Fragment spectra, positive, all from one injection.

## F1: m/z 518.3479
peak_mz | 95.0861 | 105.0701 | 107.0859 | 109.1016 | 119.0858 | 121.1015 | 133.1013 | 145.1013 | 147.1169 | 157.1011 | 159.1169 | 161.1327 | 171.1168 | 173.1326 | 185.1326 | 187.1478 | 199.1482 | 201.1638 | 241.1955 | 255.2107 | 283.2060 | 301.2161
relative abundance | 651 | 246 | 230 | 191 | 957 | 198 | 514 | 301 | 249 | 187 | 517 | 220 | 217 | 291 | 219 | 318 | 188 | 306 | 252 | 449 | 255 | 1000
assignment | C7H11+ | C8H9+ | C8H11+ | C8H13+ | C9H11+ | C9H13+ | C10H13+ | C11H13+ | C11H15+ | C12H13+ | C12H15+ | C12H17+ | C13H15+ | C13H17+ | C14H17+ | C14H19+ | C15H19+ | C15H21+ | C18H25+ | C19H27+ | C20H27O+ | C20H29O2+
Annotation: The ion is C30H48NO6+. Class: Prenol lipids. CE 27.5.

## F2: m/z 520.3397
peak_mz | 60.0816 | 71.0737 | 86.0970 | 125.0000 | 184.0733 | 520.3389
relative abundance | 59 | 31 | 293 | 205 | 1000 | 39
assignment | C3H10N+ | - | C5H12N+ | C2H6O4P+ | C5H15NO4P+ | precursor
Annotation: lysophosphatidylcholine; LPC 18:2; C26H50NO7P; [M+H]+. Double-bond position and branching are not determined. CE 27.5.

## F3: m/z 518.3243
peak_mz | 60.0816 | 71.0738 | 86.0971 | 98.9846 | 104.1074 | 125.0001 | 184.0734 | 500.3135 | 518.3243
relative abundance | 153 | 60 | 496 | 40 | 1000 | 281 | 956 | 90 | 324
assignment | C3H10N+ | - | C5H12N+ | H4O4P+ | C5H14NO+ | C2H6O4P+ | C5H15NO4P+ | C26H47NO6P+ loss of H2O | precursor
Annotation: [M+H]+ of LPC 18:3, C26H48NO7P (rule-based lipid annotation). Double-bond position and branching are not determined. CE 27.5.

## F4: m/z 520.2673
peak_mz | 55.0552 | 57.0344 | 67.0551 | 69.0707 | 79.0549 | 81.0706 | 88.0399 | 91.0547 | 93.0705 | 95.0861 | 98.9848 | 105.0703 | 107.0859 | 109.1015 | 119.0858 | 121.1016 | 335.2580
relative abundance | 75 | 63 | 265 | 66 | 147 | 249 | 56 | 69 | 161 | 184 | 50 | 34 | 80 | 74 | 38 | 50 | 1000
assignment | C4H7+ | C3H5O+ | C5H7+ | C5H9+ | C6H7+ | C6H9+ | C3H6NO2+ | C7H7+ | C7H9+ | C7H11+ | H4O4P+ | - | C8H11+ | C8H13+ | - | C9H13+ | C21H35O3+ loss of C3H8NO6P
Annotation: The ion is C24H43NO9P+. CE 27.5.

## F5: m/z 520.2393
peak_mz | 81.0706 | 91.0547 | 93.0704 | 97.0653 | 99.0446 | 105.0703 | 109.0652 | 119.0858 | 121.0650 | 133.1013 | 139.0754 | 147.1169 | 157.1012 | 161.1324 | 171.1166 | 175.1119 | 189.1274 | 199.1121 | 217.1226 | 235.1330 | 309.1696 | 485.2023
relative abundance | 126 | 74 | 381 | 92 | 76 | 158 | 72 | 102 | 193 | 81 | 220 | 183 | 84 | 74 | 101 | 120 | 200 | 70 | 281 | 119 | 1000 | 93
assignment | C6H9+ | C7H7+ | C7H9+ | C6H9O+ | C5H7O2+ | C8H9+ | C7H9O+ | C9H11+ | C8H9O+ | C10H13+ | C8H11O2+ | C11H15+ | C12H13+ | C12H17+ | C13H15+ | C12H15O+ | C13H17O+ | C14H15O+ | C14H17O2+ | C14H19O3+ | C17H25O5+ | C23H33O11+ loss of H2O + NH3
Annotation: Ion C23H38NO12+, likely [M+NH4]+ of C23H34O12; structure open. CE 27.5.

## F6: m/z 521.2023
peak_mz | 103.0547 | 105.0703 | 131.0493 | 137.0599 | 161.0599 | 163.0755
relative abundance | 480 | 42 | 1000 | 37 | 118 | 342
assignment | C8H7+ | C8H9+ | C9H7O+ | - | C10H9O2+ | C10H11O2+
Annotation: The ion is C26H33O11+. CE 27.5.

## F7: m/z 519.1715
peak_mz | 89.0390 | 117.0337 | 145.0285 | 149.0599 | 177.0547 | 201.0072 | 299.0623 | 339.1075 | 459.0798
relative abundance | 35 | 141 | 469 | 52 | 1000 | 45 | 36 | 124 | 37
assignment | - | C8H5O+ | C9H5O2+ | C9H9O2+ | C10H9O3+ | - | - | C16H19O8+ loss of C6H12O6 | -
Annotation: Ion C22H31O14+, likely [M+H]+ of C22H30O14; structure open. CE 27.5.

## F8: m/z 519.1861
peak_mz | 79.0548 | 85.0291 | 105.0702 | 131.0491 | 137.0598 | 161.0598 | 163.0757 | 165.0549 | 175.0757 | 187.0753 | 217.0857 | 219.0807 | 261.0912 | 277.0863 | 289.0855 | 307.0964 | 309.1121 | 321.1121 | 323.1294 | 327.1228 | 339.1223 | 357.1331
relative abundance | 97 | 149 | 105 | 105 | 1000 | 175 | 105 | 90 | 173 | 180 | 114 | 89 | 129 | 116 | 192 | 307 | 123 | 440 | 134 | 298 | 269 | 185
assignment | C6H7+ | C4H5O2+ | C8H9+ | C9H7O+ | C8H9O2+ | C10H9O2+ | C10H11O2+ | C9H9O3+ | C11H11O2+ | C12H11O2+ | C13H13O3+ | C16H11O+ | C18H13O2+ | C18H13O3+ | - | C19H15O4+ | C19H17O4+ | C20H17O4+ loss of C6H14O7 | C20H19O4+ loss of C6H12O7 | C19H19O5+ loss of C7H12O6 | C20H19O5+ loss of C6H12O6 | C20H21O6+ loss of C6H10O5
Annotation: The ion is C26H31O11+. CE 27.5.

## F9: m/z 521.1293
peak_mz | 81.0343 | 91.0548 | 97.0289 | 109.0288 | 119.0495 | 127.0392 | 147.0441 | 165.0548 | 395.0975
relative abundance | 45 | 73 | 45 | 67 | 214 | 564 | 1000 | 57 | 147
assignment | C5H5O+ | C7H7+ | C5H5O2+ | C6H5O2+ | C8H7O+ | C6H7O3+ | C9H7O2+ | C9H9O3+ | C18H19O10+ loss of C6H6O3
Annotation: Ion C24H25O13+, likely [M+H]+ of C24H24O13; structure open. CE 27.5.

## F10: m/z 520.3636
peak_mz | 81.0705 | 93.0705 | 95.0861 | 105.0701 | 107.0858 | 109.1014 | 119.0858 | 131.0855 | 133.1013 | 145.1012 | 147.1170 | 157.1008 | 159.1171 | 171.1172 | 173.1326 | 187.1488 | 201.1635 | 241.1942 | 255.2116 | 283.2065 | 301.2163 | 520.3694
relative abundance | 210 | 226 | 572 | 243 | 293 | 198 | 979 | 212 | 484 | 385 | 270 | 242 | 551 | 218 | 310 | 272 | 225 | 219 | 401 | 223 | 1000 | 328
assignment | C6H9+ | C7H9+ | C7H11+ | C8H9+ | C8H11+ | C8H13+ | C9H11+ | C10H11+ | C10H13+ | C11H13+ | C11H15+ | C12H13+ | C12H15+ | C13H15+ | C13H17+ | C14H19+ | C15H21+ | - | C19H27+ | C20H27O+ | C20H29O2+ | precursor
Annotation: The ion is C30H50NO6+. CE 27.5.

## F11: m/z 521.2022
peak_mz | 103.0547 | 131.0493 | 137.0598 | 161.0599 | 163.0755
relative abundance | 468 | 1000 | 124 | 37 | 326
assignment | C8H7+ | C9H7O+ | C8H9O2+ | - | C10H11O2+
Annotation: The ion is C26H33O11+. CE 27.5.

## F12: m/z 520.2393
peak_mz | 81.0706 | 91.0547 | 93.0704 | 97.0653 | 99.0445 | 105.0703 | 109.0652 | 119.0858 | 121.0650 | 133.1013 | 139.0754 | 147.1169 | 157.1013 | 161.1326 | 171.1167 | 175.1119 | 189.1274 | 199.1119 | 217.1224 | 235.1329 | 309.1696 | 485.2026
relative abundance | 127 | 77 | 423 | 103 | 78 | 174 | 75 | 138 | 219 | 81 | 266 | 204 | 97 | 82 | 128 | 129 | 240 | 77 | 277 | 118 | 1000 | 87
assignment | C6H9+ | C7H7+ | C7H9+ | C6H9O+ | C5H7O2+ | C8H9+ | C7H9O+ | C9H11+ | C8H9O+ | C10H13+ | C8H11O2+ | C11H15+ | C12H13+ | C12H17+ | C13H15+ | C12H15O+ | C13H17O+ | C14H15O+ | C14H17O2+ | C14H19O3+ | C17H25O5+ | C23H33O11+ loss of H2O + NH3
Annotation: Ion C23H38NO12+, likely [M+NH4]+ of C23H34O12; structure open. CE 27.5.

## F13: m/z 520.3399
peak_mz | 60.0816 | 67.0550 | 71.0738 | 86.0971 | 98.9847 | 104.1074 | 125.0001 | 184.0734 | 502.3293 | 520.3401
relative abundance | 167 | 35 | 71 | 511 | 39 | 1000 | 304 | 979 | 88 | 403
assignment | C3H10N+ | - | - | C5H12N+ | - | C5H14NO+ | C2H6O4P+ | C5H15NO4P+ | C26H49NO6P+ loss of H2O | precursor
Annotation: LPC 18:2, C26H50NO7P, [M+H]+; lysophosphatidylcholine by its class-specific fragments. The chain is known only by its carbons and double bonds. CE 27.5.

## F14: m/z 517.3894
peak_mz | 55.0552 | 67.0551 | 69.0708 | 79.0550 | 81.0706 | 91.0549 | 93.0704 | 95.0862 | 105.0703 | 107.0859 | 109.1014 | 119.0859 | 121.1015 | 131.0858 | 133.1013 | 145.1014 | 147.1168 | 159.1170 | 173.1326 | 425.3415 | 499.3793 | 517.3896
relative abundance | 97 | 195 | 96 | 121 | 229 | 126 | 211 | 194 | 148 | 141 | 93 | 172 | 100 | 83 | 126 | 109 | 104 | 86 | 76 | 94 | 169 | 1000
assignment | C4H7+ | C5H7+ | C5H9+ | C6H7+ | C6H9+ | C7H7+ | C7H9+ | C7H11+ | C8H9+ | C8H11+ | C8H13+ | C9H11+ | C9H13+ | C10H11+ | C10H13+ | C11H13+ | C11H15+ | C12H15+ | C13H17+ | C29H45O2+ loss of C3H8O3 | C32H51O4+ loss of H2O | precursor
Annotation: The ion is C32H53O5+. CE 27.5.

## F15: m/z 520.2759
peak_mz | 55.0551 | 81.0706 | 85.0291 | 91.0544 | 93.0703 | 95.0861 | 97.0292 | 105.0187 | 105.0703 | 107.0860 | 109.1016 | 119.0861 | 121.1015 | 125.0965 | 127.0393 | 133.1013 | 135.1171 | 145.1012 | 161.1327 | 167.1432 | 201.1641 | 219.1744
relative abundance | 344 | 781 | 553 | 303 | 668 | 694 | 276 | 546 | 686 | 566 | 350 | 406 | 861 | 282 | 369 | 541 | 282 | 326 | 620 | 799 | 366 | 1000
assignment | C4H7+ | C6H9+ | C4H5O2+ | C7H7+ | C7H9+ | C7H11+ | C5H5O2+ | C3H5O4+ | C8H9+ | C8H11+ | C8H13+ | C9H11+ | C9H13+ | C8H13O+ | C6H7O3+ | C10H13+ | C10H15+ | C11H13+ | C12H17+ | C11H19O+ | C15H21+ | C15H23O+
Annotation: Ion C24H42NO11+, likely [M+NH4]+ of C24H38O11; structure open. CE 27.5.

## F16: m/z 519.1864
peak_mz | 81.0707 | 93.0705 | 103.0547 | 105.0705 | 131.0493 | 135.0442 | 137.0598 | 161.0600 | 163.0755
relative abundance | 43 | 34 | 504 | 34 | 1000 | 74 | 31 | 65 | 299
assignment | - | - | C8H7+ | C8H9+ | C9H7O+ | C8H7O2+ | C8H9O2+ | C10H9O2+ | C10H11O2+
Annotation: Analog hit: a known compound | COc1ccc(C(OC2OC(CO)C(O)C(O)C2O)C(CO)Oc2ccc(C=CCO)cc2OC)cc1O | [M+H-H2O]+ | delta -2.0157 | -H2. Ion formula C26H31O11+. The formula is firmer than the structure. CE 27.5.

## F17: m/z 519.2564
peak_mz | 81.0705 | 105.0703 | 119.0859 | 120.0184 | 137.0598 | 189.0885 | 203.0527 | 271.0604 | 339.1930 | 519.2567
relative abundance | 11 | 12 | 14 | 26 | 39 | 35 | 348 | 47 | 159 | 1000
assignment | - | - | C9H11+ | - | C8H9O2+ | C10H14NaO2+ | C6H12NaO6+ | C15H11O5+ | C20H28NaO3+ loss of C6H12O6 | precursor
Annotation: Ion C26H40NaO9+, likely [M+Na]+ of C26H40O9; structure open. CE 27.5.

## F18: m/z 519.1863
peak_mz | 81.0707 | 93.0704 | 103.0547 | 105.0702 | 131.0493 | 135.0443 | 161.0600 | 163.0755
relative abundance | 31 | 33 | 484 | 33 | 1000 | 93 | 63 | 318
assignment | - | - | C8H7+ | C8H9+ | C9H7O+ | C8H7O2+ | C10H9O2+ | C10H11O2+
Annotation: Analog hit: a known compound | COc1ccc(C(OC2OC(CO)C(O)C(O)C2O)C(CO)Oc2ccc(C=CCO)cc2OC)cc1O | [M+H-H2O]+ | delta -2.0157 | -H2. That gives C26H31O11+. Treat the relationship as a lead only. CE 27.5.

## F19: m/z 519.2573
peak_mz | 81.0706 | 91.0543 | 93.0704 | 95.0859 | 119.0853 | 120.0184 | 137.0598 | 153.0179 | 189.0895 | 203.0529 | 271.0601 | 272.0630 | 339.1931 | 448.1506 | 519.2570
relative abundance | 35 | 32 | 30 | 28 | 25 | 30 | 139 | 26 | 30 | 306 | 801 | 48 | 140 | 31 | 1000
assignment | C6H9+ | - | - | - | - | - | C8H9O2+ | - | - | C6H12NaO6+ | C15H11O5+ | - | C20H28NaO3+ loss of C6H12O6 | - | precursor
Annotation: Ion C26H40NaO9+, likely [M+Na]+ of C26H40O9; structure open. CE 27.5.

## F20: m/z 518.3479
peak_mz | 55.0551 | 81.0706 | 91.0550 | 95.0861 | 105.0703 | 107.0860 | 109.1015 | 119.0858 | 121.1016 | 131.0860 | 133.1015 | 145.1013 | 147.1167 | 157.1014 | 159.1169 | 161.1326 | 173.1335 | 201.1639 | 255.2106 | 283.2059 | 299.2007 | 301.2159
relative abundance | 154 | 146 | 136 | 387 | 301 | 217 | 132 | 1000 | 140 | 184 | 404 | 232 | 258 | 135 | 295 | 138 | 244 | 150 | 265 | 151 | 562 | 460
assignment | C4H7+ | C6H9+ | C7H7+ | C7H11+ | C8H9+ | C8H11+ | C8H13+ | C9H11+ | C9H13+ | C10H11+ | C10H13+ | C11H13+ | C11H15+ | C12H13+ | C12H15+ | C12H17+ | C13H17+ | C15H21+ | C19H27+ | C20H27O+ | C20H27O2+ | C20H29O2+
Annotation: Ion C30H48NO6+, likely [M+NH4]+ of C30H44O6; structure open. Class: Prenol lipids. CE 27.5.

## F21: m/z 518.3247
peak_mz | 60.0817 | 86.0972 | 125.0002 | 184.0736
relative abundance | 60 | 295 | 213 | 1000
assignment | C3H10N+ | C5H12N+ | C2H6O4P+ | C5H15NO4P+
Annotation: Lipid: LPC 18:3 (C26H48NO7P, [M+H]+). The chain is known only by its carbons and double bonds. CE 27.5.

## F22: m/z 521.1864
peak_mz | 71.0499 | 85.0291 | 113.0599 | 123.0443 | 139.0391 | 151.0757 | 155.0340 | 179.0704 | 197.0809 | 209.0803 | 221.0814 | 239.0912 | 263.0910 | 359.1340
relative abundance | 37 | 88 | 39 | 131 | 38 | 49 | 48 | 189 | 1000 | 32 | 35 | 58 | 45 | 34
assignment | - | C4H5O2+ | - | C7H7O2+ | - | C9H11O2+ | C7H7O4+ | C10H11O3+ | C10H13O4+ | - | - | C12H15O5+ | C14H15O5+ | -
Annotation: The ion is C22H33O14+. Class: Organooxygen compounds. CE 27.5.

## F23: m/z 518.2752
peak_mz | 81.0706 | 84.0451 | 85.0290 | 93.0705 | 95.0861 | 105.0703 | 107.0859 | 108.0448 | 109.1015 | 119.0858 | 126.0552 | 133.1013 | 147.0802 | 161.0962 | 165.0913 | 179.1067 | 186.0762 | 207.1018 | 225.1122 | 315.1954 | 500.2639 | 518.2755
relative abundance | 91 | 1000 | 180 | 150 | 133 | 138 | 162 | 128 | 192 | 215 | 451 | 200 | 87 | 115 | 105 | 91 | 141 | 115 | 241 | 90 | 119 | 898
assignment | C6H9+ | C4H6NO+ | C4H5O2+ | C7H9+ | C7H11+ | C8H9+ | C8H11+ | C6H6NO+ | C8H13+ | C9H11+ | C6H8NO2+ | C10H13+ | C10H11O+ | C11H13O+ | C10H13O2+ | C11H15O2+ | C8H12NO4+ | C12H15O3+ | C12H17O4+ | C20H27O3+ | C28H38NO7+ loss of H2O | precursor
Annotation: Tentative composition C28H40NO8+. CE 27.5.

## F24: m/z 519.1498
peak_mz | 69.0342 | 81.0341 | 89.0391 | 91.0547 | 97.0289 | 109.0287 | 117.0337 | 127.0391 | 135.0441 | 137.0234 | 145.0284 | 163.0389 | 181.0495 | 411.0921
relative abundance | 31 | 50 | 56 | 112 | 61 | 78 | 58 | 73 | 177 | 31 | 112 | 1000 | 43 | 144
assignment | - | C5H5O+ | C7H5+ | C7H7+ | C5H5O2+ | C6H5O2+ | C8H5O+ | C6H7O3+ | C8H7O2+ | - | C9H5O2+ | C9H7O3+ | C9H9O4+ | C18H19O11+ loss of C7H8O
Annotation: Formula C25H26O12 ([M+H]+), rings plus double bonds: 13. No structure assigned. CE 27.5.

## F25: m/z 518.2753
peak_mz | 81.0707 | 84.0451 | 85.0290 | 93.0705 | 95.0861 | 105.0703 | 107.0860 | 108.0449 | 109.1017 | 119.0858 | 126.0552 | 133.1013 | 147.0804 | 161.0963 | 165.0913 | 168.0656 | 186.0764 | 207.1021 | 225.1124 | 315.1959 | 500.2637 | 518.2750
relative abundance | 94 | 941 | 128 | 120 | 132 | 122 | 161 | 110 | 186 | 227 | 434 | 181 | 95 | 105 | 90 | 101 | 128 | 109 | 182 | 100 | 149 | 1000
assignment | C6H9+ | C4H6NO+ | C4H5O2+ | C7H9+ | C7H11+ | C8H9+ | C8H11+ | C6H6NO+ | C8H13+ | C9H11+ | C6H8NO2+ | C10H13+ | C10H11O+ | C11H13O+ | C10H13O2+ | C8H10NO3+ | C8H12NO4+ | C12H15O3+ | C12H17O4+ | C20H27O3+ | C28H38NO7+ loss of H2O | precursor
Annotation: Tentative composition C28H40NO8+. CE 27.5.

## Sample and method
Source given for the study: Solidago canadensis
Mass spectrometer: Q Exactive
Data set: Reference metabolome of Solidago canadensis, several tissues, redundant spectra removed
